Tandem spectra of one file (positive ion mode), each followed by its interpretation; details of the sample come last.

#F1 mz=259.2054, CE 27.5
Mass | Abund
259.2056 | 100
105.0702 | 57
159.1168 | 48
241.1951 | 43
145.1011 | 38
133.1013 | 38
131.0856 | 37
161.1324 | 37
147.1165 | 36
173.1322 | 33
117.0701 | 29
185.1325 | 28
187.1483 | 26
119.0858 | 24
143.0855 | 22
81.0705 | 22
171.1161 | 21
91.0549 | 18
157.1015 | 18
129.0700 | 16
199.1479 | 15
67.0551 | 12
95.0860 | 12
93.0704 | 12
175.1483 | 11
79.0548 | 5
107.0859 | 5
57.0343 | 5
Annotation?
The ion is C18H27O+. (p = 1.00).
Fragment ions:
- 259.2056 C18H27O+ (precursor)
- 241.1951 C18H25+
- 199.1479 C15H19+
- 187.1483 C14H19+
- 185.1325 C14H17+
- 175.1483 C13H19+
- 173.1322 C13H17+
- 161.1324 C12H17+
- 159.1168 C12H15+
- 157.1015 C12H13+
- 147.1165 C11H15+
- 145.1011 C11H13+
- 143.0855 C11H11+
- 133.1013 C10H13+
- 131.0856 C10H11+
- 129.0700 C10H9+
- 119.0858 C9H11+
- 117.0701 C9H9+
- 107.0859 C8H11+
- 105.0702 C8H9+
- 95.0860 C7H11+
- 93.0704 C7H9+
- 91.0549 C7H7+
- 81.0705 C6H9+
- 79.0548 C6H7+
- 67.0551 C5H7+
- 57.0343 C3H5O+

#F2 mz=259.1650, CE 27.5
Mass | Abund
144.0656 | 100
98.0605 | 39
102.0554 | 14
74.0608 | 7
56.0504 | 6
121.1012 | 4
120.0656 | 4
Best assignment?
The ion is C12H23N2O4+. Class: Carboxylic acids and derivatives. (p = 0.99).
Fragment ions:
- 144.0656 C6H10NO3+
- 121.1012 C9H13+
- 102.0554 C4H8NO2+
- 98.0605 C5H8NO+
- 74.0608 C3H8NO+
- 56.0504 C3H6N+

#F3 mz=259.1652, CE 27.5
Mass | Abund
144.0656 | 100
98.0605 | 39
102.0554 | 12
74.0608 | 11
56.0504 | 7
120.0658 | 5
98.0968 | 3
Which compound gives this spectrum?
The ion is C12H23N2O4+. (p = 0.99).
Fragment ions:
- 144.0656 C6H10NO3+
- 120.0658 C4H10NO3+
- 102.0554 C4H8NO2+
- 98.0605 C5H8NO+
- 74.0608 C3H8NO+
- 56.0504 C3H6N+

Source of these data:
Source given for the study: Astragalus membranaceus
Acquired on: Q Exactive
Project: Reference metabolome of Astragalus membranaceus, several tissues, redundant spectra removed
